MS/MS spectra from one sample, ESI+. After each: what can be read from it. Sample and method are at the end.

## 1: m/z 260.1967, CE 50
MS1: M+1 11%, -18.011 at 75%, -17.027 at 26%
56.9447:46 84.0807:999[C5H10N+] 86.0963:280[C5H12N+] 95.0247:42 129.1026:120[C6H13N2O+] 130.0870:109[C6H12NO2+] 147.1131:71[C6H15N2O2+]
Result: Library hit: H-Lys-Leu-OH; C12H25N3O3; [M+H]+; OC(=O)C(CC(C)C)NC(=O)C(N)CCCCN. The isomer Lysyl-Isoleucine (CCC(C)C(NC(=O)C(N)CCCCN)C(=O)O) fits about as well. Compound class: Organic acids and derivatives > Carboxylic acids and derivatives. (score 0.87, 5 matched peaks). RT 15.2 min.

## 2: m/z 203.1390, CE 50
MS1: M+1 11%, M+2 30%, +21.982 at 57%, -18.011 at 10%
84.0807:366[C5H10N+] 86.0965:999[C5H12N+] 96.0779:361 107.8527:377 115.0695:346 132.1018:504[C6H14NO2+ (loss of C3H5NO)]
Result: C9H19N2O3+; most likely C9H18N2O3 as [M+H]+. No structure assigned. Class: Carboxylic acids and derivatives. (p = 0.92). RT 15.2 min.
Chance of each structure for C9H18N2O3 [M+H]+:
- Ala-Leu, CC(C)CC(NC(=O)C(C)N)C(=O)O: 0.37
- Ala-Ile, CCC(C)C(NC(=O)C(C)N)C(=O)O: 0.10
- other: 0.53

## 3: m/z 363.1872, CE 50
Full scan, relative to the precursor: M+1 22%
56.0496:164[C3H6N+] 84.0807:999[C5H10N+] 93.8721:177 104.8937:144 129.1026:334[C6H13N2O+]
Result: C14H27N4O7+; most likely C14H26N4O7 as [M+H]+. No structure assigned. (p = 0.94). RT 15.2 min.
Chance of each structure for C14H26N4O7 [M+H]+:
- Lys-Thr-Asp, CC(O)C(NC(=O)C(N)CCCCN)C(=O)NC(CC(=O)O)C(=O)O: 0.05
- Lys-Asp-Thr, CC(O)C(NC(=O)C(CC(=O)O)NC(=O)C(N)CCCCN)C(=O)O: 0.03
- Lys-Ser-Glu, NCCCCC(N)C(=O)NC(CO)C(=O)NC(CCC(=O)O)C(=O)O: 0.03
- other: 0.89

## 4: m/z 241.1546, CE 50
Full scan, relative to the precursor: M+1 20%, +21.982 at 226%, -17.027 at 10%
55.0542:363[C4H7+] 70.0651:807[C4H8N+] 72.0808:999[C4H10N+] 82.0650:788[C5H8N+] 86.0965:496[C5H12N+] 163.1726:362 170.0280:310 195.1496:466[C11H19N2O+ (loss of CH2O2)] 241.1543:439[C12H21N2O3+ precursor]
Result: Ion formula C12H21N2O3+; adduct and structure open. Class: Carboxylic acids and derivatives. (p = 1.00). RT 15.2 min.

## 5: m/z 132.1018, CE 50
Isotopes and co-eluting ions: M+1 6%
44.0494:150[C2H6N+ (loss of C4H8O2)] 56.0495:42 57.0335:110 68.0492:45 69.0699:61[C5H9+ (loss of CH5NO2)] 86.0601:56 86.0964:999[C5H12N+ (loss of CH2O2)]
Result: Formula C6H13NO2, ion [M+H]+. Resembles Leucine (CC(C)CC(N)C(=O)O) but not peak for peak; possibly an isomer. Could also be Norleucine (CCCCC(N)C(=O)O). Class: Organic acids and derivatives / Carboxylic acids and derivatives. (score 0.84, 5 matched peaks) Possibly an in-source product of scan 2. RT 15.2 min.

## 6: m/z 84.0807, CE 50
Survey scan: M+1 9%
55.0542:30[C4H7+ (loss of CH3N)] 56.0494:173[C3H6N+ (loss of C2H4)] 58.9098:15 67.0542:25[C5H7+ (loss of NH3)] 79.0331:14 84.0807:999[C5H10N+ precursor]
Result: Ion formula C5H10N+; adduct and structure open. May be an in-source fragment. (p = 1.00). RT 15.3 min.

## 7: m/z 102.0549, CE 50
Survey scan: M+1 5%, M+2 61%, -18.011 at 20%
56.0494:999[C3H6N+ (loss of CH2O2)] 84.0445:86[C4H6NO+ (loss of H2O)] 102.0550:151[C4H8NO2+ precursor]
Result: Ion formula C4H8NO2+; adduct and structure open. May be an in-source fragment. (p = 1.00). RT 15.3 min.

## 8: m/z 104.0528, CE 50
56.0494:999[C3H6N+ (loss of CH4S)] 57.0334:70 58.0651:118[C3H8N+ (loss of CH2S)] 61.0106:618[C2H5S+ (loss of C2H5N)] 69.0336:43 74.0604:47 87.0446:44
Result: Ion formula C4H10NS+; adduct and structure open. May be an in-source fragment. (p = 1.00). RT 15.3 min.

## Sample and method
Instrument: Thermo Orbitrap Exploris 240
Sample: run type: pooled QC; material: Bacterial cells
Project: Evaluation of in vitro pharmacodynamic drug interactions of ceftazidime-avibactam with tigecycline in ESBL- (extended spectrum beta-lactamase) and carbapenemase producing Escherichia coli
